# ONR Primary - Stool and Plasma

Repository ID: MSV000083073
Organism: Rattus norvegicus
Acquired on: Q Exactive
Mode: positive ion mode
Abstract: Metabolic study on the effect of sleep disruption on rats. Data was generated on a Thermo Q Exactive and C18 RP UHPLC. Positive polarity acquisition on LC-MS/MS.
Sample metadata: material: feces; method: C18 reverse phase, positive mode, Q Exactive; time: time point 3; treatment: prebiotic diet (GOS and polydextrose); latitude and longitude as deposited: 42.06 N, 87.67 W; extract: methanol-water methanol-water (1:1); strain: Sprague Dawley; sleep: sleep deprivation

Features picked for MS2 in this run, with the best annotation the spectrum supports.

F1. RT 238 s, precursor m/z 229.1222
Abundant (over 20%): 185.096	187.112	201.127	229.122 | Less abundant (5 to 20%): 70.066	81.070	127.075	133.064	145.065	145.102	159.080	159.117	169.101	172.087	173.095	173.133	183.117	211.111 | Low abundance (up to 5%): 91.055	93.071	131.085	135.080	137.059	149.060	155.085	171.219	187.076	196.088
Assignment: Level 4: C15H17O2+.
Peak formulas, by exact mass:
  81.070 C6H9+
  91.055 C7H7+
  93.071 C7H9+
  127.075 C7H11O2+
  131.085 C10H11+ (loss of C5H6O2)
  133.064 C9H9O+ (loss of C6H8O)
  135.080 C9H11O+ (loss of C6H6O)
  137.059 C8H9O2+ (loss of C7H8)
  145.065 C10H9O+ (loss of C5H8O)
  145.102 C11H13+ (loss of C4H4O2)
  149.060 C9H9O2+ (loss of C6H8)
  155.085 C12H11+ (loss of C3H6O2)
  159.080 C11H11O+ (loss of C4H6O)
  159.117 C12H15+ (loss of C3H2O2)
  169.101 C13H13+ (loss of C2H4O2)
  173.133 C13H17+ (loss of C2O2)
  183.117 C14H15+ (loss of CH2O2)
  185.096 C13H13O+ (loss of C2H4O)
  187.076 C12H11O2+ (loss of C3H6)
  187.112 C13H15O+ (loss of C2H2O)
  201.127 C14H17O+ (loss of CO)
  211.111 C15H15O+ (loss of H2O)
  229.122 C15H17O2+ precursor

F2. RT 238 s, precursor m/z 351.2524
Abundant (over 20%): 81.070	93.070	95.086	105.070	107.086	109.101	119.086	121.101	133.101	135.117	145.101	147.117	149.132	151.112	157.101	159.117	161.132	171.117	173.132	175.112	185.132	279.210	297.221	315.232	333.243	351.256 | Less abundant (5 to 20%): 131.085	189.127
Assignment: C21H35O4+; most likely C21H34O4 as [M+H]+. No structure assigned. Class: Steroids and steroid derivatives. Confidence 0.95.
Peak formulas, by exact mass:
  81.070 C6H9+
  93.070 C7H9+
  95.086 C7H11+
  105.070 C8H9+
  107.086 C8H11+
  109.101 C8H13+
  119.086 C9H11+
  121.101 C9H13+
  131.085 C10H11+
  133.101 C10H13+
  135.117 C10H15+
  145.101 C11H13+
  147.117 C11H15+
  149.132 C11H17+
  151.112 C10H15O+
  157.101 C12H13+
  159.117 C12H15+
  161.132 C12H17+
  171.117 C13H15+
  173.132 C13H17+
  175.112 C12H15O+
  185.132 C14H17+
  189.127 C13H17O+
  279.210 C21H27+ (loss of H8O4)
  297.221 C21H29O+ (loss of 3 H2O)
  315.232 C21H31O2+ (loss of 2 H2O)
  333.243 C21H33O3+ (loss of H2O)
  351.256 C21H35O4+ precursor
Ranked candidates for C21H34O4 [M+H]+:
  3alpha,20alpha,21-Trihydroxy-5beta-pregnane-11-one, CC12CC(=O)C3C(CCC4CC(O)CCC43C)C1CCC2C(O)CO, p=30%
  Pregnanetriolone, CC(O)C1(O)CCC2C3CCC4CC(O)CCC4(C)C3C(=O)CC21C, p=7%
  not listed, p=63%

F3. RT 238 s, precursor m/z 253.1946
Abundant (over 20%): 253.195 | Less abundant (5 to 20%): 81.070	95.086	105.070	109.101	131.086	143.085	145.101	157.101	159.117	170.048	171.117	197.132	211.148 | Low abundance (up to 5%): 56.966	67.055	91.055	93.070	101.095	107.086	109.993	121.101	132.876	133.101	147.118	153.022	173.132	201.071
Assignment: Composition C19H25+; not identified further. Confidence 1.00.
Peak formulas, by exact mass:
  67.055 C5H7+
  81.070 C6H9+
  91.055 C7H7+
  93.070 C7H9+
  95.086 C7H11+
  105.070 C8H9+
  107.086 C8H11+
  109.101 C8H13+
  121.101 C9H13+
  131.086 C10H11+
  133.101 C10H13+
  143.085 C11H11+
  145.101 C11H13+
  147.118 C11H15+
  157.101 C12H13+ (loss of C7H12)
  159.117 C12H15+ (loss of C7H10)
  171.117 C13H15+ (loss of C6H10)
  173.132 C13H17+ (loss of C6H8)
  197.132 C15H17+ (loss of C4H8)
  211.148 C16H19+ (loss of C3H6)
  253.195 C19H25+ precursor
Ranked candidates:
  CC12CCC(O)CC1=CCC1C2CCC23CC2=CCC13 as [M+H-H2O]+, p=10%
  Dehydroepiandrosterone, CC12CCC3C(CC=C4CC(O)CCC43C)C1CCC2=O as [M+H-2H2O]+, p=8%
  CC12C=CCC1C1C(O)C=C3CC(O)CCC3(C)C1CC2 as [M+H-2H2O]+ (in silico), p=3%
  not listed, p=79%

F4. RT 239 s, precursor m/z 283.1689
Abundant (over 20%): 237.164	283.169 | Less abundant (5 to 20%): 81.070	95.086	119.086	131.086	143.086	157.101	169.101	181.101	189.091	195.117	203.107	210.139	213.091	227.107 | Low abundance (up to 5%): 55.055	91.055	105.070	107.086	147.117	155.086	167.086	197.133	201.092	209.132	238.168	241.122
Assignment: Composition C19H23O2+; not identified further. Confidence 0.90.
Peak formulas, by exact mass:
  55.055 C4H7+
  81.070 C6H9+
  91.055 C7H7+
  95.086 C7H11+
  105.070 C8H9+
  107.086 C8H11+
  119.086 C9H11+
  131.086 C10H11+
  143.086 C11H11+
  147.117 C11H15+
  155.086 C12H11+
  157.101 C12H13+
  167.086 C13H11+
  169.101 C13H13+
  181.101 C14H13+
  189.091 C12H13O2+ (loss of C7H10)
  195.117 C15H15+ (loss of C4H8O2)
  197.133 C15H17+ (loss of C4H6O2)
  201.092 C13H13O2+ (loss of C6H10)
  203.107 C13H15O2+ (loss of C6H8)
  209.132 C16H17+ (loss of C3H6O2)
  213.091 C14H13O2+ (loss of C5H10)
  227.107 C15H15O2+ (loss of C4H8)
  237.164 C18H21+ (loss of CH2O2)
  241.122 C16H17O2+ (loss of C3H6)
  283.169 C19H23O2+ precursor

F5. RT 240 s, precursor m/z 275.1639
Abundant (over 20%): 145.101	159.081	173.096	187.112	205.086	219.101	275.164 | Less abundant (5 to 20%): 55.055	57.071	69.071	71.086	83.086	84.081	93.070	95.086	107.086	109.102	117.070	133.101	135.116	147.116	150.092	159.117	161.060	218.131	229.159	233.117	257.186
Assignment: Level 4: C17H23O3+.
Peak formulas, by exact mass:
  55.055 C4H7+
  57.071 C4H9+
  69.071 C5H9+
  71.086 C5H11+
  83.086 C6H11+
  93.070 C7H9+
  95.086 C7H11+
  107.086 C8H11+
  109.102 C8H13+
  117.070 C9H9+
  133.101 C10H13+
  135.116 C10H15+
  145.101 C11H13+
  147.116 C11H15+
  159.081 C11H11O+
  159.117 C12H15+
  161.060 C10H9O2+
  173.096 C12H13O+
  187.112 C13H15O+ (loss of C4H8O2)
  205.086 C12H13O3+ (loss of C5H10)
  218.131 C14H18O2+•
  219.101 C13H15O3+ (loss of C4H8)
  229.159 C16H21O+ (loss of CH2O2)
  233.117 C14H17O3+ (loss of C3H6)
  275.164 C17H23O3+ precursor

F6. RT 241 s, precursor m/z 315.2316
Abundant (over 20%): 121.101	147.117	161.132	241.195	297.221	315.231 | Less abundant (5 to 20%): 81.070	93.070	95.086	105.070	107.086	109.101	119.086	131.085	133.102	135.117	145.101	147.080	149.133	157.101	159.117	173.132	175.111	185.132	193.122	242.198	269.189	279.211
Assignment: Composition C21H31O2+; not identified further. Confidence 1.00.
Peak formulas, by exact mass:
  81.070 C6H9+
  93.070 C7H9+
  95.086 C7H11+
  105.070 C8H9+
  107.086 C8H11+
  109.101 C8H13+
  119.086 C9H11+
  121.101 C9H13+
  131.085 C10H11+
  133.102 C10H13+
  135.117 C10H15+
  145.101 C11H13+
  147.080 C10H11O+
  147.117 C11H15+
  149.133 C11H17+
  157.101 C12H13+
  159.117 C12H15+
  161.132 C12H17+
  173.132 C13H17+
  175.111 C12H15O+
  185.132 C14H17+
  193.122 C12H17O2+
  241.195 C18H25+ (loss of C3H6O2)
  279.211 C21H27+ (loss of 2 H2O)
  315.231 C21H31O2+ precursor

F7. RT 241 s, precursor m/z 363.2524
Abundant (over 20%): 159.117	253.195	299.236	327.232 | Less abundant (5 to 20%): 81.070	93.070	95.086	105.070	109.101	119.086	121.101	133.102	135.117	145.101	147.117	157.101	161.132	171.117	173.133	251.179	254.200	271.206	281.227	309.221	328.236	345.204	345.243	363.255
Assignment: Level 3: related to the [M+H-H2O]+ ion of Muricholic acid, CC(CCC(=O)O)C1CCC2C3C(O)C(O)C4CC(O)CCC4(C)C3CCC12C, with -C2H4 (-28.0313 Da). Ion formula C22H35O4+. The link is tentative.
Peak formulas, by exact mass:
  81.070 C6H9+
  93.070 C7H9+
  95.086 C7H11+
  105.070 C8H9+
  109.101 C8H13+
  119.086 C9H11+
  121.101 C9H13+
  133.102 C10H13+
  135.117 C10H15+
  145.101 C11H13+
  147.117 C11H15+
  157.101 C12H13+
  159.117 C12H15+
  161.132 C12H17+
  171.117 C13H15+
  173.133 C13H17+
  281.227 C21H29+ (loss of CH6O4)
  309.221 C22H29O+ (loss of 3 H2O)
  327.232 C22H31O2+ (loss of 2 H2O)
  345.243 C22H33O3+ (loss of H2O)
  363.255 C22H35O4+ precursor

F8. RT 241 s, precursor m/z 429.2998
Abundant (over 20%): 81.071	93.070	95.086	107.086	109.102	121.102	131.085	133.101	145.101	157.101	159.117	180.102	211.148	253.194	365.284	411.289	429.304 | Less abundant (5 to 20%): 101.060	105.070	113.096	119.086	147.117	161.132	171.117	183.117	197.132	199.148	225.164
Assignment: Composition C27H41O4+; not identified further. Class: Steroids and steroid derivatives. Confidence 1.00.
Peak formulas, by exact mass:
  81.071 C6H9+
  93.070 C7H9+
  95.086 C7H11+
  101.060 C5H9O2+
  105.070 C8H9+
  107.086 C8H11+
  109.102 C8H13+
  113.096 C7H13O+
  119.086 C9H11+
  121.102 C9H13+
  131.085 C10H11+
  133.101 C10H13+
  145.101 C11H13+
  147.117 C11H15+
  157.101 C12H13+
  159.117 C12H15+
  161.132 C12H17+
  171.117 C13H15+
  183.117 C14H15+
  197.132 C15H17+
  199.148 C15H19+
  211.148 C16H19+
  225.164 C17H21+
  365.284 C26H37O+ (loss of CH2O2 + H2O)
  411.289 C27H39O3+ (loss of H2O)
  429.304 C27H41O4+ precursor

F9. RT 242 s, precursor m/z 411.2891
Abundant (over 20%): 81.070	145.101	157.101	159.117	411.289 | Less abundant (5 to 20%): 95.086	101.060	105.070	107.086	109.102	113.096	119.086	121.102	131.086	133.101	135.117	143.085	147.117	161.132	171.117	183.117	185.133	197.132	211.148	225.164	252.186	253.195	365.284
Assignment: Composition C27H39O3+; not identified further. Class: Steroids and steroid derivatives. Confidence 1.00.
Peak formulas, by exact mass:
  81.070 C6H9+
  95.086 C7H11+
  101.060 C5H9O2+
  105.070 C8H9+
  107.086 C8H11+
  109.102 C8H13+
  113.096 C7H13O+
  119.086 C9H11+
  121.102 C9H13+
  131.086 C10H11+
  133.101 C10H13+
  135.117 C10H15+
  143.085 C11H11+
  145.101 C11H13+
  147.117 C11H15+
  157.101 C12H13+
  159.117 C12H15+
  161.132 C12H17+
  171.117 C13H15+
  183.117 C14H15+
  185.133 C14H17+
  197.132 C15H17+
  211.148 C16H19+
  225.164 C17H21+
  253.195 C19H25+
  365.284 C26H37O+ (loss of CH2O2)
  411.289 C27H39O3+ precursor

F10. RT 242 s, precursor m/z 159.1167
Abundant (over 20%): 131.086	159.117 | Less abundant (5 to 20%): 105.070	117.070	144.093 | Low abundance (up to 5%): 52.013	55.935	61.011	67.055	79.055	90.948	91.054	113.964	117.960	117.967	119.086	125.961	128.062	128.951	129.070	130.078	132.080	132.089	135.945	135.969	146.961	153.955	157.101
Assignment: Composition C12H15+; not identified further. Confidence 1.00.
Peak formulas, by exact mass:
  67.055 C5H7+ (loss of C7H8)
  91.054 C7H7+ (loss of C5H8)
  105.070 C8H9+ (loss of C4H6)
  117.070 C9H9+ (loss of C3H6)
  119.086 C9H11+ (loss of C3H4)
  129.070 C10H9+ (loss of C2H6)
  131.086 C10H11+ (loss of C2H4)
  144.093 C11H12+•
  159.117 C12H15+ precursor
Ranked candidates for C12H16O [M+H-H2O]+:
  4,6-dimethyl-1,2,3,4-tetrahydronaphthalen-1-ol, Cc1ccc2c(c1)C(C)CCC2O, p=9%
  1,6-dimethyl-3,4-dihydro-2H-naphthalen-1-ol, Cc1ccc2c(c1)CCCC2(C)O, p=9%
  4,5-dimethyl-1,2,3,4-tetrahydronaphthalen-1-ol, Cc1cccc2c1C(C)CCC2O, p=5%
  2,2,5-trimethyl-1,3-dihydroinden-1-ol, Cc1ccc2c(c1)CC(C)(C)C2O, p=3%
  not listed, p=74%

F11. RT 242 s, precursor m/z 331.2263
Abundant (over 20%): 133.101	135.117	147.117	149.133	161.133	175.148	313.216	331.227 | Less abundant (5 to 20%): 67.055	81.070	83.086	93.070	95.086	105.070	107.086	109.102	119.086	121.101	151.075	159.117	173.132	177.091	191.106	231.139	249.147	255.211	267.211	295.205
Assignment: Composition C21H31O3+; not identified further. Class: Steroids and steroid derivatives. Confidence 0.99.
Peak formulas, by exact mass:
  67.055 C5H7+
  81.070 C6H9+
  83.086 C6H11+
  93.070 C7H9+
  95.086 C7H11+
  105.070 C8H9+
  107.086 C8H11+
  109.102 C8H13+
  119.086 C9H11+
  121.101 C9H13+
  133.101 C10H13+
  135.117 C10H15+
  147.117 C11H15+
  149.133 C11H17+
  151.075 C9H11O2+
  159.117 C12H15+
  161.133 C12H17+
  173.132 C13H17+
  175.148 C13H19+
  177.091 C11H13O2+
  191.106 C12H15O2+
  231.139 C15H19O2+
  255.211 C19H27+ (loss of C2H4O3)
  267.211 C20H27+ (loss of CH2O2 + H2O)
  295.205 C21H27O+ (loss of 2 H2O)
  313.216 C21H29O2+ (loss of H2O)
  331.227 C21H31O3+ precursor

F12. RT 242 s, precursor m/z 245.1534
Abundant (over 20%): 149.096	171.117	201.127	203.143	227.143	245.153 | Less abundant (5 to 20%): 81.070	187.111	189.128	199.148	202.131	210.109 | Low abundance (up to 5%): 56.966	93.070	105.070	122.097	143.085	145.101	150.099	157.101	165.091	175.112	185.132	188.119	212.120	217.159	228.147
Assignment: Composition C16H21O2+; not identified further. Confidence 1.00.
Peak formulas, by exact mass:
  81.070 C6H9+
  105.070 C8H9+
  143.085 C11H11+
  149.096 C10H13O+ (loss of C6H8O)
  157.101 C12H13+ (loss of C4H8O2)
  165.091 C10H13O2+ (loss of C6H8)
  171.117 C13H15+ (loss of C3H6O2)
  185.132 C14H17+ (loss of C2H4O2)
  187.111 C13H15O+ (loss of C3H6O)
  189.128 C13H17O+ (loss of C3H4O)
  199.148 C15H19+ (loss of CH2O2)
  201.127 C14H17O+ (loss of C2H4O)
  203.143 C14H19O+ (loss of C2H2O)
  227.143 C16H19O+ (loss of H2O)
  245.153 C16H21O2+ precursor

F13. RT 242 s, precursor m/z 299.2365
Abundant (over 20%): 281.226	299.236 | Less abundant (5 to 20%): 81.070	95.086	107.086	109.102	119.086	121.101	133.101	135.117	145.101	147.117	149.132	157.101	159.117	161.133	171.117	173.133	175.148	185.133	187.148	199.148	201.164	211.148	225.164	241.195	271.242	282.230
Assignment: Composition C21H31O+; not identified further. Class: Steroids and steroid derivatives. Confidence 1.00.
Peak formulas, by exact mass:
  81.070 C6H9+
  95.086 C7H11+
  107.086 C8H11+
  109.102 C8H13+
  119.086 C9H11+
  121.101 C9H13+
  133.101 C10H13+
  135.117 C10H15+
  145.101 C11H13+
  147.117 C11H15+
  149.132 C11H17+
  157.101 C12H13+
  159.117 C12H15+
  161.133 C12H17+
  171.117 C13H15+
  173.133 C13H17+
  175.148 C13H19+
  185.133 C14H17+
  187.148 C14H19+
  199.148 C15H19+
  201.164 C15H21+ (loss of C6H10O)
  211.148 C16H19+ (loss of C5H12O)
  225.164 C17H21+ (loss of C4H10O)
  271.242 C20H31+ (loss of CO)
  281.226 C21H29+ (loss of H2O)
  299.236 C21H31O+ precursor

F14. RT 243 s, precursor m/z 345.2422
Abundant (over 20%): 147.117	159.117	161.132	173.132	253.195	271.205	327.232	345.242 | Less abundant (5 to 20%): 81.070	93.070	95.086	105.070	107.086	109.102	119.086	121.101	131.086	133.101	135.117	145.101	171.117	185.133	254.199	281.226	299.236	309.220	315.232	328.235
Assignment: Composition C22H33O3+; not identified further. Confidence 1.00.
Peak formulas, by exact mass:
  81.070 C6H9+
  93.070 C7H9+
  95.086 C7H11+
  105.070 C8H9+
  107.086 C8H11+
  109.102 C8H13+
  119.086 C9H11+
  121.101 C9H13+
  131.086 C10H11+
  133.101 C10H13+
  135.117 C10H15+
  145.101 C11H13+
  147.117 C11H15+
  159.117 C12H15+
  161.132 C12H17+
  171.117 C13H15+
  173.132 C13H17+
  185.133 C14H17+
  253.195 C19H25+ (loss of C3H8O3)
  271.205 C19H27O+ (loss of C3H6O2)
  281.226 C21H29+ (loss of CH2O2 + H2O)
  315.232 C21H31O2+ (loss of CH2O)
  327.232 C22H31O2+ (loss of H2O)
  345.242 C22H33O3+ precursor
Ranked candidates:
  Dinorhyocholic acid, CC(C(=O)O)C1CCC2C3C(O)C(O)C4CC(O)CCC4(C)C3CCC12C as [M+H-2H2O]+, p=17%
  CC1C(=O)OC2CC3C4CCC5CC6OC6CC5(C)C4CCC3(C)C21 as [M+H]+, p=9%
  CC1C(=O)OC2CC3C4CCC5CC(O)C(O)CC5(C)C4CCC3(C)C21 as [M+H-H2O]+, p=7%
  CC(C(=O)O)C1CCC2C3CC(=O)C45CC4CCC5(C)C3CCC12C as [M+H]+, p=4%
  CC1C(=O)OC2CC3C4CCC5CC(=O)CCC5(C)C4CCC3(C)C21 as [M+H]+, p=4%
  not listed, p=59%

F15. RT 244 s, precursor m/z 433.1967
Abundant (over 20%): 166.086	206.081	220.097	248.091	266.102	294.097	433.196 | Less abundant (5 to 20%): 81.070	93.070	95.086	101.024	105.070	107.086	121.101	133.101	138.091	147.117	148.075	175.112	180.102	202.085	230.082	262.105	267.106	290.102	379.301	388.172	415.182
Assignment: Composition C22H29N2O7+; not identified further. Confidence 0.92.
Peak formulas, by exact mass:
  81.070 C6H9+
  93.070 C7H9+
  95.086 C7H11+
  101.024 C4H5O3+
  105.070 C8H9+
  107.086 C8H11+
  121.101 C9H13+
  133.101 C10H13+
  138.091 C8H12NO+
  147.117 C11H15+
  148.075 C9H10NO+
  166.086 C9H12NO2+
  175.112 C12H15O+
  180.102 C10H14NO2+
  206.081 C11H12NO3+
  220.097 C12H14NO3+
  230.082 C13H12NO3+
  248.091 C13H14NO4+
  266.102 C13H16NO5+
  290.102 C15H16NO5+
  294.097 C14H16NO6+
  433.196 C22H29N2O7+ precursor

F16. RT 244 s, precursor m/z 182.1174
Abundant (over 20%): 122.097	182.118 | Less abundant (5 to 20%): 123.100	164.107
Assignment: Composition C10H16NO2+; not identified further. Confidence 1.00.
Peak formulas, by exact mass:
  122.097 C8H12N+ (loss of C2H4O2)
  164.107 C10H14NO+ (loss of H2O)
  182.118 C10H16NO2+ precursor

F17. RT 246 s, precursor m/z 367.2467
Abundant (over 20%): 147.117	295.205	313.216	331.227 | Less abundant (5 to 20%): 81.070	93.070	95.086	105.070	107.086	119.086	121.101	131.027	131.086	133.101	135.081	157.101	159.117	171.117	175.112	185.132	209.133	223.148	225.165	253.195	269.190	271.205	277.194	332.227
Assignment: C21H35O5+; most likely C21H34O5 as [M+H]+. No structure assigned. Class: Steroids and steroid derivatives. Confidence 0.93.
Peak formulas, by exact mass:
  81.070 C6H9+
  93.070 C7H9+
  95.086 C7H11+
  105.070 C8H9+
  107.086 C8H11+
  119.086 C9H11+
  121.101 C9H13+
  131.086 C10H11+
  133.101 C10H13+
  135.081 C9H11O+
  147.117 C11H15+
  157.101 C12H13+
  159.117 C12H15+
  171.117 C13H15+
  175.112 C12H15O+
  185.132 C14H17+
  253.195 C19H25+
  269.190 C19H25O+ (loss of C2H10O4)
  271.205 C19H27O+ (loss of C2H8O4)
  313.216 C21H29O2+ (loss of 3 H2O)
  331.227 C21H31O3+ (loss of 2 H2O)
Ranked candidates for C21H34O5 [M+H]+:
  Cortolone, CC12CCC(O)CC1CCC1C2C(=O)CC2(C)C1CCC2(O)C(O)CO, p=19%
  CC12CC(=O)C3C(CCC4C(O)C(O)CCC43C)C1CCC2C(O)CO (in silico), p=3%
  not listed, p=78%

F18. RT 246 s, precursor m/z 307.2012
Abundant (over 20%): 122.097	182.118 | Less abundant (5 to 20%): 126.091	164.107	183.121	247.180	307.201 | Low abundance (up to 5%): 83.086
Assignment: Best ion formula, uncertain: C17H27N2O3+. Confidence 0.51.
Peak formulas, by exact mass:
  83.086 C6H11+
  122.097 C8H12N+
  126.091 C7H12NO+
  164.107 C10H14NO+
  182.118 C10H16NO2+
  247.180 C15H23N2O+ (loss of C2H4O2)
  307.201 C17H27N2O3+ precursor

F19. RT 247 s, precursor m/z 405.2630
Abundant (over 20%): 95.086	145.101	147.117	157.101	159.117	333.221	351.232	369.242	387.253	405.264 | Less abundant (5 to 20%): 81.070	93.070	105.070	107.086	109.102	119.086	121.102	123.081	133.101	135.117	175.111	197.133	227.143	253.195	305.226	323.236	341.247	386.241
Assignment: C24H37O5+; most likely C24H36O5 as [M+H]+. No structure assigned. Class: Steroids and steroid derivatives. Confidence 0.82.
Peak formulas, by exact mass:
  81.070 C6H9+
  93.070 C7H9+
  95.086 C7H11+
  105.070 C8H9+
  107.086 C8H11+
  109.102 C8H13+
  119.086 C9H11+
  121.102 C9H13+
  123.081 C8H11O+
  133.101 C10H13+
  135.117 C10H15+
  145.101 C11H13+
  147.117 C11H15+
  157.101 C12H13+
  159.117 C12H15+
  197.133 C15H17+
  227.143 C16H19O+
  253.195 C19H25+
  323.236 C23H31O+ (loss of CH6O4)
  333.221 C24H29O+ (loss of H8O4)
  341.247 C23H33O2+ (loss of CH2O2 + H2O)
  351.232 C24H31O2+ (loss of 3 H2O)
  369.242 C24H33O3+ (loss of 2 H2O)
  387.253 C24H35O4+ (loss of H2O)
  405.264 C24H37O5+ precursor
Ranked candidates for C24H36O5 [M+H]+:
  12alpha-hydroxy-3,7-diketocholanic acid, CC(CCC(=O)O)C1CCC2C3C(=O)CC4CC(=O)CCC4(C)C3CC(O)C12C, p=15%
  3alpha,12alpha-Dihydroxy-6-oxo-5beta-chol-7-en-24-oic Acid, CC(CCC(=O)O)C1CCC2C3=CC(=O)C4CC(O)CCC4(C)C3CC(O)C21C, p=9%
  6,7-diketolithocholic acid, CC(CCC(=O)O)C1CCC2C3C(=O)C(=O)C4CC(O)CCC4(C)C3CCC12C, p=4%
  3alpha-Hydroxy-1,7-dioxo-5beta-cholan-24-oic Acid, CC(CCC(=O)O)C1CCC2C3C(=O)CC4CC(O)CC(=O)C4(C)C3CCC12C, p=4%
  2beta,3beta-Dihydroxy-6-oxo-5alpha-chol-7-en-24-oic acid, CC(CCC(=O)O)C1CCC2C3=CC(=O)C4CC(O)C(O)CC4(C)C3CCC21C, p=3%
  not listed, p=65%

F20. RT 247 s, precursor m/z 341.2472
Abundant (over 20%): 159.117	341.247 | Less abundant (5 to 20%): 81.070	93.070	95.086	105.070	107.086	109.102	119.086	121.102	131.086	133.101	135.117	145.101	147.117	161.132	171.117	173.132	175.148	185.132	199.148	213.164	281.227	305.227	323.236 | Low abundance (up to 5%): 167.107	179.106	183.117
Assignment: Composition C23H33O2+; not identified further. Class: Steroids and steroid derivatives. Confidence 1.00.
Peak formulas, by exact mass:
  81.070 C6H9+
  93.070 C7H9+
  95.086 C7H11+
  105.070 C8H9+
  107.086 C8H11+
  109.102 C8H13+
  119.086 C9H11+
  121.102 C9H13+
  131.086 C10H11+
  133.101 C10H13+
  135.117 C10H15+
  145.101 C11H13+
  147.117 C11H15+
  159.117 C12H15+
  161.132 C12H17+
  167.107 C10H15O2+
  171.117 C13H15+
  173.132 C13H17+
  175.148 C13H19+
  179.106 C11H15O2+
  183.117 C14H15+
  185.132 C14H17+
  199.148 C15H19+
  213.164 C16H21+
  281.227 C21H29+ (loss of C2H4O2)
  305.227 C23H29+ (loss of 2 H2O)
  323.236 C23H31O+ (loss of H2O)
  341.247 C23H33O2+ precursor
